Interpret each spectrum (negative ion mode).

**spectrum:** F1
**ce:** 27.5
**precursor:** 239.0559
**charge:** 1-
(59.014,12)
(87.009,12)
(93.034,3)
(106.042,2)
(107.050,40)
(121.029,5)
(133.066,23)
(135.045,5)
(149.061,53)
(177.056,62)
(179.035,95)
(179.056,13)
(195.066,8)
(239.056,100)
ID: C11H12O6, seen as [M-H]-. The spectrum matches Eucomic acid, O=C(O)CC(O)(Cc1ccc(O)cc1)C(=O)O (MSI level 2). Regioisomers cannot be ruled out by MS2. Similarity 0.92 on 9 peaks.
Peak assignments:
239.056 C11H11O6- precursor
195.066 C10H11O4-
179.035 C9H7O4- (piece *C(O)(Cc1ccc(O)cc1)C(=O)O)
177.056 C10H9O3-
149.061 C9H9O2-
135.045 C8H7O2-
133.066 C9H9O-
121.029 C7H5O2-
107.050 C7H7O- (piece *Cc1ccc(O)cc1)
87.009 C3H3O3-

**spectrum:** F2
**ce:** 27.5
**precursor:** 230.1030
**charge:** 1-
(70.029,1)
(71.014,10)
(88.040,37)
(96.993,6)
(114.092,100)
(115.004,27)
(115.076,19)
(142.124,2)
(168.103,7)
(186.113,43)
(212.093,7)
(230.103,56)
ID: The ion is C10H16NO5-.
Peak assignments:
230.103 C10H16NO5- precursor
212.093 C10H14NO4-
186.113 C9H16NO3-
168.103 C9H14NO2-
115.076 C6H11O2-
115.004 C4H3O4-
114.092 C6H12NO-
96.993 C4HO3-
88.040 C3H6NO2-
71.014 C3H3O2-

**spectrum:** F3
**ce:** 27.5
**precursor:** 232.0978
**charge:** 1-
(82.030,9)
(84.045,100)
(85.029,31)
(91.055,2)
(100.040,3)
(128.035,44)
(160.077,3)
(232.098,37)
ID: Likely formula C13H15NO3 ([M-H]-, ion C13H14NO3-).
Peak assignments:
232.098 C13H14NO3- precursor
128.035 C5H6NO3-
85.029 C4H5O2-
84.045 C4H6NO-
82.030 C4H4NO-

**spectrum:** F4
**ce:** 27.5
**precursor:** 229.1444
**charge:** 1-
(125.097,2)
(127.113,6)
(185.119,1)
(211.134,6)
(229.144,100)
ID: The ion is C12H21O4-.
Peak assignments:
229.144 C12H21O4- precursor
211.134 C12H19O3-
185.119 C10H17O3-
127.113 C8H15O-
125.097 C8H13O-

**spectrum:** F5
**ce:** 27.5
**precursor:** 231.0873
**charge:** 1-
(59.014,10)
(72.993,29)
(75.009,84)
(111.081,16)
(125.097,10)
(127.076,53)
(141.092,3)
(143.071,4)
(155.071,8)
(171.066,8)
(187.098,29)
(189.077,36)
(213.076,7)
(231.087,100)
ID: Likely formula C10H16O6 ([M-H]-, ion C10H15O6-).
Peak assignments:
231.087 C10H15O6- precursor
213.076 C10H13O5-
189.077 C8H13O5-
187.098 C9H15O4-
171.066 C8H11O4-
155.071 C8H11O3-
143.071 C7H11O3-
127.076 C7H11O2-
125.097 C8H13O-
111.081 C7H11O-
75.009 C2H3O3-
72.993 C2HO3-
59.014 C2H3O2-

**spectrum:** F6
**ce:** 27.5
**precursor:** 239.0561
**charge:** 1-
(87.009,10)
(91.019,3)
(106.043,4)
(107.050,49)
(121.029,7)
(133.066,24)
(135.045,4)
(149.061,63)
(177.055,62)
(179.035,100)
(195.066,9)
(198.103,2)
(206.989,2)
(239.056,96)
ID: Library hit: Eucomic acid; C11H12O6; [M-H]-; O=C(O)CC(O)(Cc1ccc(O)cc1)C(=O)O. A positional isomer or stereoisomer could give the same spectrum. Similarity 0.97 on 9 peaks.
Peak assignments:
239.056 C11H11O6- precursor
195.066 C10H11O4-
179.035 C9H7O4- (piece *C(O)(Cc1ccc(O)cc1)C(=O)O)
177.055 C10H9O3-
149.061 C9H9O2-
135.045 C8H7O2-
133.066 C9H9O-
121.029 C7H5O2-
107.050 C7H7O- (piece *Cc1ccc(O)cc1)
87.009 C3H3O3-

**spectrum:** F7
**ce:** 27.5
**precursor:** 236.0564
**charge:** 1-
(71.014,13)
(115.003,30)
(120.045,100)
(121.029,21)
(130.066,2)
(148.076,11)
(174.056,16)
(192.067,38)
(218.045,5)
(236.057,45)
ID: The ion is C11H10NO5-. Likely class: Carboxylic acids and derivatives.
Peak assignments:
236.057 C11H10NO5- precursor
192.067 C10H10NO3-
174.056 C10H8NO2-
148.076 C9H10NO-
121.029 C7H5O2-
120.045 C7H6NO-
115.003 C4H3O4-
71.014 C3H3O2-

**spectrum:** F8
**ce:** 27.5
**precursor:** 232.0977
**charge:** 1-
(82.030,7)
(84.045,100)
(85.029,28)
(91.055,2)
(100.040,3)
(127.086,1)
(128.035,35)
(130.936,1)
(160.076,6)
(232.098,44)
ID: Likely formula C13H15NO3 ([M-H]-, ion C13H14NO3-).
Peak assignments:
232.098 C13H14NO3- precursor
160.076 C10H10NO-
128.035 C5H6NO3-
85.029 C4H5O2-
84.045 C4H6NO-
82.030 C4H4NO-

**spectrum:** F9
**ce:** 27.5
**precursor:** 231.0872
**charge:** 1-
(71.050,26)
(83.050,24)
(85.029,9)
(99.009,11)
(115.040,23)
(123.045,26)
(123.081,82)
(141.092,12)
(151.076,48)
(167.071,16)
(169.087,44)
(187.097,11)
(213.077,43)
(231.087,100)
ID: Likely formula C10H16O6 ([M-H]-, ion C10H15O6-).
Peak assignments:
231.087 C10H15O6- precursor
213.077 C10H13O5-
187.097 C9H15O4-
169.087 C9H13O3-
167.071 C9H11O3-
151.076 C9H11O2-
141.092 C8H13O2-
123.081 C8H11O-
123.045 C7H7O2-
115.040 C5H7O3-
99.009 C4H3O3-
85.029 C4H5O2-
83.050 C5H7O-
71.050 C4H7O-
Candidates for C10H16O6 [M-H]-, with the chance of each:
O=C(O)CCC(=O)CCCCC(O)C(=O)O (in silico), p=0.13
3,4-dihydroxy-5,5-dimethylcyclohexane-1,2-dicarboxylic acid, CC1(C)CC(C(=O)O)C(C(=O)O)C(O)C1O, p=0.04
none of these, p=0.83

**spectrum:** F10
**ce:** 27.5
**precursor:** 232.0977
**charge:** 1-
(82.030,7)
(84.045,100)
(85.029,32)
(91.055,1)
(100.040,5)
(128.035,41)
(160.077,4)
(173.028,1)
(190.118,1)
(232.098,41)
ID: Likely formula C13H15NO3 ([M-H]-, ion C13H14NO3-).
Peak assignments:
232.098 C13H14NO3- precursor
160.077 C10H10NO-
128.035 C5H6NO3-
100.040 C4H6NO2-
85.029 C4H5O2-
84.045 C4H6NO-
82.030 C4H4NO-

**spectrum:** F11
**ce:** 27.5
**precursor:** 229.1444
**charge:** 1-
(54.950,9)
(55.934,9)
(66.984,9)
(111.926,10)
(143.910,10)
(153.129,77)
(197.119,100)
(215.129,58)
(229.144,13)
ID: The ion is C12H21O4-.
Peak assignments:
229.144 C12H21O4- precursor
215.129 C11H19O4-
197.119 C11H17O3-
153.129 C10H17O-

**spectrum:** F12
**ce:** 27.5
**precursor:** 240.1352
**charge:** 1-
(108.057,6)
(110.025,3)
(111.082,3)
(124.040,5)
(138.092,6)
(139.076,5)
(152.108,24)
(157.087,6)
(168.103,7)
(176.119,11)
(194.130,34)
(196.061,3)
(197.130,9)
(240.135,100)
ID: Tentative composition C11H18N3O3-.
Peak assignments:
240.135 C11H18N3O3- precursor
197.130 C10H17N2O2-
194.130 C10H16N3O-
176.119 C10H14N3-
168.103 C9H14NO2-
157.087 C8H13O3-
152.108 C9H14NO-
139.076 C8H11O2-
138.092 C8H12NO-
124.040 C6H6NO2-
111.082 C7H11O-
110.025 C5H4NO2-
108.057 C5H6N3-

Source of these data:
Source given for the study: Selaginella moellendorffii
MS platform: Q Exactive
Title: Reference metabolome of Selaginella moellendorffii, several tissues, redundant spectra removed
